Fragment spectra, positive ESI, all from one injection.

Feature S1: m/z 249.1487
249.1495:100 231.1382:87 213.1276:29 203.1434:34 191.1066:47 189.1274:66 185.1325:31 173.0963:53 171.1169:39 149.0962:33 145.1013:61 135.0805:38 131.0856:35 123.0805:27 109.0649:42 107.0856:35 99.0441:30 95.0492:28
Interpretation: Composition C15H21O3+; not identified further. (p = 1.00). Observed at 6.9 min.
Peaks:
  249.1495: C15H21O3+ precursor
  231.1382: C15H19O2+
  213.1276: C15H17O+
  203.1434: C14H19O+
  191.1066: C12H15O2+
  189.1274: C13H17O+
  185.1325: C14H17+
  173.0963: C12H13O+
  171.1169: C13H15+
  149.0962: C10H13O+
  145.1013: C11H13+
  135.0805: C9H11O+
  131.0856: C10H11+
  109.0649: C7H9O+
  107.0856: C8H11+
  99.0441: C5H7O2+
  95.0492: C6H7O+

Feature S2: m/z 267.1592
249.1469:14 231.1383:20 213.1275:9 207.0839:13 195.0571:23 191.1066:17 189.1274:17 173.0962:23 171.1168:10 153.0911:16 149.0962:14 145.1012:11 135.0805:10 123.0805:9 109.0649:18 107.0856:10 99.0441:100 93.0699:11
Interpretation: Composition C15H23O4+; not identified further. (p = 1.00). Observed at 6.9 min.
Peaks:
  231.1383: C15H19O2+
  213.1275: C15H17O+
  191.1066: C12H15O2+
  189.1274: C13H17O+
  173.0962: C12H13O+
  171.1168: C13H15+
  153.0911: C9H13O2+
  149.0962: C10H13O+
  145.1012: C11H13+
  135.0805: C9H11O+
  109.0649: C7H9O+
  107.0856: C8H11+
  99.0441: C5H7O2+
  93.0699: C7H9+
Possible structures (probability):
  Dihydroartemisinin, CC1CCC2C(C)C(O)OC3OC4(C)CCC1C32OO4 as [M+H-H2O]+: 0.05
  CC1=COC2OC3(C)CCC4C(C)CCC1C24OO3 as [M+H]+: 0.05
  none of these: 0.90

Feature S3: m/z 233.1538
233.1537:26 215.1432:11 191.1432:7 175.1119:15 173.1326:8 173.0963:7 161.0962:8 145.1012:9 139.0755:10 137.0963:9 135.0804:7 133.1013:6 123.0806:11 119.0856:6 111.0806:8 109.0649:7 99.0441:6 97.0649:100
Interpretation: Composition C15H21O2+; not identified further. (p = 1.00). Observed at 7.0 min.
Peaks:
  233.1537: C15H21O2+ precursor
  215.1432: C15H19O+
  191.1432: C13H19O+
  175.1119: C12H15O+
  173.1326: C13H17+
  173.0963: C12H13O+
  161.0962: C11H13O+
  145.1012: C11H13+
  139.0755: C8H11O2+
  137.0963: C9H13O+
  135.0804: C9H11O+
  133.1013: C10H13+
  119.0856: C9H11+
  111.0806: C7H11O+
  109.0649: C7H9O+
  99.0441: C5H7O2+
  97.0649: C6H9O+

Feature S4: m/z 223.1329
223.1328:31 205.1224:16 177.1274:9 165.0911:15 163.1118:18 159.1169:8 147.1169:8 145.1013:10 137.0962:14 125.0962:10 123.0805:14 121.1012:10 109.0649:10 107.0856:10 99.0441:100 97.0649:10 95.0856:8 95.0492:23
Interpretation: Ion C13H19O3+, likely [M+H]+ of C13H18O3; structure open. (p = 0.76). Observed at 7.0 min.
Peaks:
  223.1328: C13H19O3+ precursor
  205.1224: C13H17O2+
  177.1274: C12H17O+
  165.0911: C10H13O2+
  163.1118: C11H15O+
  159.1169: C12H15+
  147.1169: C11H15+
  145.1013: C11H13+
  137.0962: C9H13O+
  125.0962: C8H13O+
  109.0649: C7H9O+
  107.0856: C8H11+
  99.0441: C5H7O2+
  97.0649: C6H9O+
  95.0856: C7H11+
  95.0492: C6H7O+

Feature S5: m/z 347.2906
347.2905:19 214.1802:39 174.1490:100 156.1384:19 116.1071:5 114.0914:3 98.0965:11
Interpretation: Composition C18H39N2O4+; not identified further. (p = 0.92). Observed at 7.0 min.
Peaks:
  347.2905: C18H39N2O4+ precursor
  214.1802: C12H24NO2+
  174.1490: C9H20NO2+
  156.1384: C9H18NO+
  116.1071: C6H14NO+
  98.0965: C6H12N+

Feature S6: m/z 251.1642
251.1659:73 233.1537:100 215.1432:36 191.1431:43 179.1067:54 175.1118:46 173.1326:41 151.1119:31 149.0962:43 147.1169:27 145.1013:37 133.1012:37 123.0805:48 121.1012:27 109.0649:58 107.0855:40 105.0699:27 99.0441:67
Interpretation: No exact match. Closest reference: artemisinin, CC1CCC2C(C)C(=O)OC3OC4(C)CCC1C32OO4 ([M+H-H2O]+ 265.1434), shifted by -13.9793 (+H2 -O). Ion formula C15H23O3+. The link is tentative. Observed at 7.0 min.
Peaks:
  251.1659: C15H23O3+ precursor
  233.1537: C15H21O2+
  215.1432: C15H19O+
  191.1431: C13H19O+
  179.1067: C11H15O2+
  175.1118: C12H15O+
  173.1326: C13H17+
  149.0962: C10H13O+
  147.1169: C11H15+
  145.1013: C11H13+
  133.1012: C10H13+
  109.0649: C7H9O+
  107.0855: C8H11+
  105.0699: C8H9+

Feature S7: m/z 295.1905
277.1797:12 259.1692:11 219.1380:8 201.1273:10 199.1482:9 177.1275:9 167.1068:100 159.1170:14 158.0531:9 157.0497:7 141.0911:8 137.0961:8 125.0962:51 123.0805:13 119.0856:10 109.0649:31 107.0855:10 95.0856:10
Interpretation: Ion C17H27O4+, likely [M+H]+ of C17H26O4; structure open. (p = 0.85). Observed at 7.0 min.
Peaks:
  277.1797: C17H25O3+
  259.1692: C17H23O2+
  219.1380: C14H19O2+
  201.1273: C14H17O+
  199.1482: C15H19+
  177.1275: C12H17O+
  167.1068: C10H15O2+
  159.1170: C12H15+
  157.0497: C7H9O4+
  141.0911: C8H13O2+
  137.0961: C9H13O+
  125.0962: C8H13O+
  119.0856: C9H11+
  109.0649: C7H9O+
  107.0855: C8H11+
  95.0856: C7H11+

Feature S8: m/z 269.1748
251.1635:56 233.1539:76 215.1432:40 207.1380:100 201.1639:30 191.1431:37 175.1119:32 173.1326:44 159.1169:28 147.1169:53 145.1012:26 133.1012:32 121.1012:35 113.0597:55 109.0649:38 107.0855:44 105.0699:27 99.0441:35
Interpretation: Composition C15H25O4+; not identified further. (p = 0.99). Observed at 7.0 min.
Peaks:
  251.1635: C15H23O3+
  233.1539: C15H21O2+
  215.1432: C15H19O+
  207.1380: C13H19O2+
  191.1431: C13H19O+
  175.1119: C12H15O+
  173.1326: C13H17+
  159.1169: C12H15+
  147.1169: C11H15+
  145.1012: C11H13+
  133.1012: C10H13+
  113.0597: C6H9O2+
  109.0649: C7H9O+
  107.0855: C8H11+
  105.0699: C8H9+
  99.0441: C5H7O2+

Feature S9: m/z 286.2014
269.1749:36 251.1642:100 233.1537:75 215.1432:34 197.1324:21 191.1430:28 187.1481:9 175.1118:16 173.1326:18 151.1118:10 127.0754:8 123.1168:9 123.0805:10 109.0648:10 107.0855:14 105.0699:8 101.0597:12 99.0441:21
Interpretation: Ion C15H28NO4+, likely [M+NH4]+ of C15H24O4; structure open. (p = 0.97). Observed at 7.0 min.
Peaks:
  269.1749: C15H25O4+
  251.1642: C15H23O3+
  233.1537: C15H21O2+
  215.1432: C15H19O+
  197.1324: C15H17+
  191.1430: C13H19O+
  187.1481: C14H19+
  175.1118: C12H15O+
  173.1326: C13H17+
  151.1118: C10H15O+
  127.0754: C7H11O2+
  123.1168: C9H15+
  109.0648: C7H9O+
  107.0855: C8H11+
  105.0699: C8H9+
  101.0597: C5H9O2+
  99.0441: C5H7O2+

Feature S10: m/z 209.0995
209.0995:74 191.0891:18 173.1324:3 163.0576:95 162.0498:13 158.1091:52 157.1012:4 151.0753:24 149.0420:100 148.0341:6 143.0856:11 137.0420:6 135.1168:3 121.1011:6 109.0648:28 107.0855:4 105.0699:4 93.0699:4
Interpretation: Composition C12H17OS+; not identified further. (p = 1.00). Observed at 7.1 min.
Peaks:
  209.0995: C12H17OS+ precursor
  191.0891: C12H15S+
  163.0576: C10H11S+
  162.0498: C10H10S+•
  158.1091: C12H14+•
  157.1012: C12H13+
  149.0420: C9H9S+
  143.0856: C11H11+
  137.0420: C8H9S+
  109.0648: C7H9O+

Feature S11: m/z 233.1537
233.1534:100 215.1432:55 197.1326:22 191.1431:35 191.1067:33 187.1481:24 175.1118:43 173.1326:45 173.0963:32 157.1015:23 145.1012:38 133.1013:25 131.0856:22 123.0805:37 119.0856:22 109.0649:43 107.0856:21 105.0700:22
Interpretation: Composition C15H21O2+; not identified further. (p = 1.00). Observed at 7.1 min.
Peaks:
  233.1534: C15H21O2+ precursor
  215.1432: C15H19O+
  197.1326: C15H17+
  191.1431: C13H19O+
  191.1067: C12H15O2+
  187.1481: C14H19+
  175.1118: C12H15O+
  173.1326: C13H17+
  173.0963: C12H13O+
  157.1015: C12H13+
  145.1012: C11H13+
  133.1013: C10H13+
  131.0856: C10H11+
  119.0856: C9H11+
  109.0649: C7H9O+
  107.0856: C8H11+
  105.0700: C8H9+

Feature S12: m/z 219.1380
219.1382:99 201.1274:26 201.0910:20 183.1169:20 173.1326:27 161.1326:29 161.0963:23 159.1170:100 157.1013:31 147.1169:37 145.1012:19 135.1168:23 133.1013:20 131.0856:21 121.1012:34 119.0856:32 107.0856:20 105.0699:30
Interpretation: Composition C14H19O2+; not identified further. (p = 0.99). Observed at 7.1 min.
Peaks:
  219.1382: C14H19O2+ precursor
  201.1274: C14H17O+
  183.1169: C14H15+
  173.1326: C13H17+
  161.1326: C12H17+
  161.0963: C11H13O+
  159.1170: C12H15+
  157.1013: C12H13+
  147.1169: C11H15+
  145.1012: C11H13+
  135.1168: C10H15+
  133.1013: C10H13+
  131.0856: C10H11+
  119.0856: C9H11+
  107.0856: C8H11+
  105.0699: C8H9+

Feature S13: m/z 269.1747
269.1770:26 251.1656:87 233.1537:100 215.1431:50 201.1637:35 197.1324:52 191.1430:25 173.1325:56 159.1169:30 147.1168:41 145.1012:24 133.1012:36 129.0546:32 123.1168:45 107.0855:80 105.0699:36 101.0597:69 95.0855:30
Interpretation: Composition C15H25O4+; not identified further. (p = 1.00). Observed at 7.1 min.
Peaks:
  269.1770: C15H25O4+ precursor
  233.1537: C15H21O2+
  215.1431: C15H19O+
  197.1324: C15H17+
  191.1430: C13H19O+
  173.1325: C13H17+
  159.1169: C12H15+
  147.1168: C11H15+
  145.1012: C11H13+
  133.1012: C10H13+
  129.0546: C6H9O3+
  123.1168: C9H15+
  107.0855: C8H11+
  105.0699: C8H9+
  101.0597: C5H9O2+
  95.0855: C7H11+

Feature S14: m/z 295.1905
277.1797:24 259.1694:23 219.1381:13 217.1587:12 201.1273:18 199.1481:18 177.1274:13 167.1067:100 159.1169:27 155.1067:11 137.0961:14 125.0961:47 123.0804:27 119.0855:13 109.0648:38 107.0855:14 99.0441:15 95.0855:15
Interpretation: Ion C17H27O4+, likely [M+H]+ of C17H26O4; structure open. (p = 0.85). Observed at 7.2 min.
Peaks:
  277.1797: C17H25O3+
  259.1694: C17H23O2+
  219.1381: C14H19O2+
  217.1587: C15H21O+
  201.1273: C14H17O+
  199.1481: C15H19+
  177.1274: C12H17O+
  167.1067: C10H15O2+
  159.1169: C12H15+
  155.1067: C9H15O2+
  137.0961: C9H13O+
  125.0961: C8H13O+
  119.0855: C9H11+
  109.0648: C7H9O+
  107.0855: C8H11+
  99.0441: C5H7O2+
  95.0855: C7H11+

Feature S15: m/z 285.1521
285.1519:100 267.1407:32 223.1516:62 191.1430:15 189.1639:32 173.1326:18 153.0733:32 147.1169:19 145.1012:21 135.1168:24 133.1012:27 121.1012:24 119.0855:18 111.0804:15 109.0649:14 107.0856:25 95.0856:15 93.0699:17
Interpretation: Composition C15H25O3S+; not identified further. (p = 0.91). Observed at 7.2 min.
Peaks:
  285.1519: C15H25O3S+ precursor
  267.1407: C15H23O2S+
  223.1516: C14H23S+
  191.1430: C13H19O+
  189.1639: C14H21+
  173.1326: C13H17+
  153.0733: C9H13S+
  147.1169: C11H15+
  145.1012: C11H13+
  135.1168: C10H15+
  133.1012: C10H13+
  119.0855: C9H11+
  111.0804: C7H11O+
  109.0649: C7H9O+
  107.0856: C8H11+
  95.0856: C7H11+
  93.0699: C7H9+

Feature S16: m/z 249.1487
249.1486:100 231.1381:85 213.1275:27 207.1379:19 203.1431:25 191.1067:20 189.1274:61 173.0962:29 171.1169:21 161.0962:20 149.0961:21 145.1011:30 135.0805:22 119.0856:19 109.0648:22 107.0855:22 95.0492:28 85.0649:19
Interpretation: Composition C15H21O3+; not identified further. (p = 1.00). Observed at 7.2 min.
Peaks:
  249.1486: C15H21O3+ precursor
  231.1381: C15H19O2+
  213.1275: C15H17O+
  207.1379: C13H19O2+
  203.1431: C14H19O+
  191.1067: C12H15O2+
  189.1274: C13H17O+
  173.0962: C12H13O+
  171.1169: C13H15+
  161.0962: C11H13O+
  149.0961: C10H13O+
  145.1011: C11H13+
  135.0805: C9H11O+
  119.0856: C9H11+
  109.0648: C7H9O+
  107.0855: C8H11+
  95.0492: C6H7O+
  85.0649: C5H9O+

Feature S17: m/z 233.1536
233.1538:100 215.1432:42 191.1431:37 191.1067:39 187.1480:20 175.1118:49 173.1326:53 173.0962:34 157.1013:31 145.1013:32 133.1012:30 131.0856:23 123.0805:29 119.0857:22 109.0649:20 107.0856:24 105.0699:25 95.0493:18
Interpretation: Composition C15H21O2+; not identified further. (p = 1.00). Observed at 7.2 min.
Peaks:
  233.1538: C15H21O2+ precursor
  215.1432: C15H19O+
  191.1431: C13H19O+
  191.1067: C12H15O2+
  187.1480: C14H19+
  175.1118: C12H15O+
  173.1326: C13H17+
  173.0962: C12H13O+
  157.1013: C12H13+
  145.1013: C11H13+
  133.1012: C10H13+
  131.0856: C10H11+
  119.0857: C9H11+
  109.0649: C7H9O+
  107.0856: C8H11+
  105.0699: C8H9+
  95.0493: C6H7O+

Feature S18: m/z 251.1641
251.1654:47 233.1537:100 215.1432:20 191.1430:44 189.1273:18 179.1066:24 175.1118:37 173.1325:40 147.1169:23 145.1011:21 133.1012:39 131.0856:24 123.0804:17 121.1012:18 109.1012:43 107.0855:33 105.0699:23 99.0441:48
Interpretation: Composition C15H23O3+; not identified further. (p = 1.00). Observed at 7.2 min.
Peaks:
  251.1654: C15H23O3+ precursor
  233.1537: C15H21O2+
  215.1432: C15H19O+
  191.1430: C13H19O+
  189.1273: C13H17O+
  179.1066: C11H15O2+
  175.1118: C12H15O+
  173.1325: C13H17+
  147.1169: C11H15+
  145.1011: C11H13+
  133.1012: C10H13+
  131.0856: C10H11+
  109.1012: C8H13+
  107.0855: C8H11+
  105.0699: C8H9+
  99.0441: C5H7O2+

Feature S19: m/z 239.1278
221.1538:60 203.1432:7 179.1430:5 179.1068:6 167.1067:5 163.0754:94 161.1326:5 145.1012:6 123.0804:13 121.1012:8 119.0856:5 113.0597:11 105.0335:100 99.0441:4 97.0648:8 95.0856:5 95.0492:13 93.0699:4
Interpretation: Ion C13H19O4+, likely [M+H]+ of C13H18O4; structure open. (p = 0.94). Observed at 7.3 min.
Peaks:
  179.1068: C11H15O2+
  167.1067: C10H15O2+
  163.0754: C10H11O2+
  161.1326: C12H17+
  145.1012: C11H13+
  119.0856: C9H11+
  113.0597: C6H9O2+
  105.0335: C7H5O+
  99.0441: C5H7O2+
  97.0648: C6H9O+
  95.0856: C7H11+
  95.0492: C6H7O+
  93.0699: C7H9+

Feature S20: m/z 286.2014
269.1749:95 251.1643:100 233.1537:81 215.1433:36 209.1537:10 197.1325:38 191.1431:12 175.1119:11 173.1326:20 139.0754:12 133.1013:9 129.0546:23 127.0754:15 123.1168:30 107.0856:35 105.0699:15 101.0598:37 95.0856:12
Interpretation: Ion C15H28NO4+, likely [M+NH4]+ of C15H24O4; structure open. (p = 0.98). Observed at 7.3 min.
Peaks:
  269.1749: C15H25O4+
  251.1643: C15H23O3+
  233.1537: C15H21O2+
  215.1433: C15H19O+
  209.1537: C13H21O2+
  197.1325: C15H17+
  191.1431: C13H19O+
  175.1119: C12H15O+
  173.1326: C13H17+
  139.0754: C8H11O2+
  133.1013: C10H13+
  129.0546: C6H9O3+
  127.0754: C7H11O2+
  123.1168: C9H15+
  107.0856: C8H11+
  105.0699: C8H9+
  101.0598: C5H9O2+
  95.0856: C7H11+

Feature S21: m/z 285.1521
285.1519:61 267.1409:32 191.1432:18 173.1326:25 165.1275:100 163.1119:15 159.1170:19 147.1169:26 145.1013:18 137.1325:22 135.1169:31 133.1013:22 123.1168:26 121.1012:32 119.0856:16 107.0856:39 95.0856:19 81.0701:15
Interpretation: Composition C15H25O3S+; not identified further. (p = 0.98). Observed at 7.3 min.
Peaks:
  285.1519: C15H25O3S+ precursor
  267.1409: C15H23O2S+
  191.1432: C13H19O+
  173.1326: C13H17+
  165.1275: C11H17O+
  163.1119: C11H15O+
  159.1170: C12H15+
  147.1169: C11H15+
  145.1013: C11H13+
  137.1325: C10H17+
  135.1169: C10H15+
  133.1013: C10H13+
  123.1168: C9H15+
  119.0856: C9H11+
  107.0856: C8H11+
  95.0856: C7H11+
  81.0701: C6H9+

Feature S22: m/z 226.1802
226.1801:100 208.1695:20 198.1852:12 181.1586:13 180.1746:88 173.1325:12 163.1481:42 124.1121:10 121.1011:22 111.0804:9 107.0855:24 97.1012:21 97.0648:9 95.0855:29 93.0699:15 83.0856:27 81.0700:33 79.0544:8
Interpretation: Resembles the [M+H-H2O]+ spectrum of Brassylic acid (O=C(O)CCCCCCCCCCCC(=O)O, m/z 227.1642); the precursor differs by +HN -O. That gives C13H24NO2+. Probably O replaced by NH (such as acid to amide); the site is not known. Treat the relationship as a lead only. Observed at 7.4 min.
Peaks:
  226.1801: C13H24NO2+ precursor
  208.1695: C13H22NO+
  181.1586: C12H21O+
  180.1746: C12H22N+
  173.1325: C13H17+
  163.1481: C12H19+
  124.1121: C8H14N+
  111.0804: C7H11O+
  107.0855: C8H11+
  97.1012: C7H13+
  97.0648: C6H9O+
  95.0855: C7H11+
  93.0699: C7H9+
  83.0856: C6H11+
  81.0700: C6H9+
  79.0544: C6H7+

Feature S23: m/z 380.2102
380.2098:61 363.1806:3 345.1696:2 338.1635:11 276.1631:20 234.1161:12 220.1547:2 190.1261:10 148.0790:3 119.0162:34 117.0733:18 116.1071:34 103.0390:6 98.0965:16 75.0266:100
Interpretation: Formula only (level 4): ion C17H34NO6S+; adduct uncertain. Observed at 7.5 min.
Peaks:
  380.2098: C17H34NO6S+ precursor
  338.1635: C14H28NO6S+
  276.1631: C13H26NO3S+
  234.1161: C10H20NO3S+
  190.1261: C9H20NOS+
  119.0162: C4H7O2S+
  117.0733: C6H13S+
  116.1071: C6H14NO+
  103.0390: C4H7O3+
  98.0965: C6H12N+
  75.0266: C3H7S+

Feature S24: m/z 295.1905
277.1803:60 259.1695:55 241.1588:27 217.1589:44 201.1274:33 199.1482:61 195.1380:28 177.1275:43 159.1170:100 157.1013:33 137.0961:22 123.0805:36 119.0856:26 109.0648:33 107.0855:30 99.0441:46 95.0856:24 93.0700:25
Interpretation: Composition C17H27O4+; not identified further. (p = 1.00). Observed at 7.5 min.
Peaks:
  277.1803: C17H25O3+
  259.1695: C17H23O2+
  241.1588: C17H21O+
  217.1589: C15H21O+
  201.1274: C14H17O+
  199.1482: C15H19+
  195.1380: C12H19O2+
  177.1275: C12H17O+
  159.1170: C12H15+
  157.1013: C12H13+
  137.0961: C9H13O+
  119.0856: C9H11+
  109.0648: C7H9O+
  107.0855: C8H11+
  99.0441: C5H7O2+
  95.0856: C7H11+
  93.0700: C7H9+

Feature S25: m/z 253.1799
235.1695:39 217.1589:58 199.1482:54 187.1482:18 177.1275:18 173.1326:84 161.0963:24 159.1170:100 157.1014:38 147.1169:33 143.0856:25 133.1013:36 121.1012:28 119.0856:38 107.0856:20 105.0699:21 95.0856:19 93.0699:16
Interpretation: Ion C15H25O3+, likely [M+H]+ of C15H24O3; structure open. (p = 0.84). Observed at 7.5 min.
Peaks:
  235.1695: C15H23O2+
  217.1589: C15H21O+
  199.1482: C15H19+
  187.1482: C14H19+
  177.1275: C12H17O+
  173.1326: C13H17+
  159.1170: C12H15+
  157.1014: C12H13+
  147.1169: C11H15+
  133.1013: C10H13+
  119.0856: C9H11+
  107.0856: C8H11+
  105.0699: C8H9+
  95.0856: C7H11+
  93.0699: C7H9+

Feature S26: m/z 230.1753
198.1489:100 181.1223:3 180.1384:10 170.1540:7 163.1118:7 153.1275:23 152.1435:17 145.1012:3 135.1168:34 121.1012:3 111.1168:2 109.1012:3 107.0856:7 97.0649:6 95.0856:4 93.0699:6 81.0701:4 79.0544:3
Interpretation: Ion C12H24NO3+, likely [M+H]+ of C12H23NO3; structure open. (p = 1.00). Observed at 7.5 min.
Peaks:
  198.1489: C11H20NO2+
  180.1384: C11H18NO+
  170.1540: C10H20NO+
  163.1118: C11H15O+
  153.1275: C10H17O+
  152.1435: C10H18N+
  135.1168: C10H15+
  107.0856: C8H11+
  97.0649: C6H9O+
  95.0856: C7H11+
  93.0699: C7H9+
  81.0701: C6H9+

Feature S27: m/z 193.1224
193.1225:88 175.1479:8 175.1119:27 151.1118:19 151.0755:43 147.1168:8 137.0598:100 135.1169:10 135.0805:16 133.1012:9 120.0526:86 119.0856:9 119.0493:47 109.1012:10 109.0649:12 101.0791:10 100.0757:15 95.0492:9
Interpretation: Composition C12H17O2+; not identified further. (p = 1.00). Observed at 7.5 min.
Peaks:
  193.1225: C12H17O2+ precursor
  175.1119: C12H15O+
  151.1118: C10H15O+
  151.0755: C9H11O2+
  147.1168: C11H15+
  137.0598: C8H9O2+
  135.1169: C10H15+
  135.0805: C9H11O+
  133.1012: C10H13+
  119.0856: C9H11+
  119.0493: C8H7O+
  109.1012: C8H13+
  109.0649: C7H9O+
  95.0492: C6H7O+

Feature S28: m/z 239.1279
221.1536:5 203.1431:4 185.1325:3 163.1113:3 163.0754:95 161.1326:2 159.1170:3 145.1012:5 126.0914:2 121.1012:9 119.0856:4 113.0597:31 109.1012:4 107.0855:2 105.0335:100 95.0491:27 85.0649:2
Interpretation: Ion C13H19O4+, likely [M+H]+ of C13H18O4; structure open. (p = 0.98). Observed at 7.6 min.
Peaks:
  163.0754: C10H11O2+
  145.1012: C11H13+
  119.0856: C9H11+
  113.0597: C6H9O2+
  105.0335: C7H5O+
  95.0491: C6H7O+

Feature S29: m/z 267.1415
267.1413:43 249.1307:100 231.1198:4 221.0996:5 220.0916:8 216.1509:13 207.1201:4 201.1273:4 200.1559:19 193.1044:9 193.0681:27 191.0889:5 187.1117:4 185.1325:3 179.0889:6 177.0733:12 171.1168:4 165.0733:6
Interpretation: Composition C15H23O2S+; not identified further. (p = 0.91). Observed at 7.6 min.
Peaks:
  267.1413: C15H23O2S+ precursor
  249.1307: C15H21OS+
  221.0996: C13H17OS+
  216.1509: C15H20O+•
  200.1559: C15H20+•
  193.1044: C12H17S+
  193.0681: C11H13OS+
  191.0889: C12H15S+
  179.0889: C11H15S+
  177.0733: C11H13S+
  171.1168: C13H15+
  165.0733: C10H13S+

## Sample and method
Source given for the study: environmental samples
Instrument: Q Exactive
Study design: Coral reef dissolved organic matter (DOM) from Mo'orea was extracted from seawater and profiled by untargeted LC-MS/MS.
Setting: coral reef, Mo'orea
Method: Q Exactive LC-MS/MS, PPL extract
Material: seawater DOM (PPL extract)
Study: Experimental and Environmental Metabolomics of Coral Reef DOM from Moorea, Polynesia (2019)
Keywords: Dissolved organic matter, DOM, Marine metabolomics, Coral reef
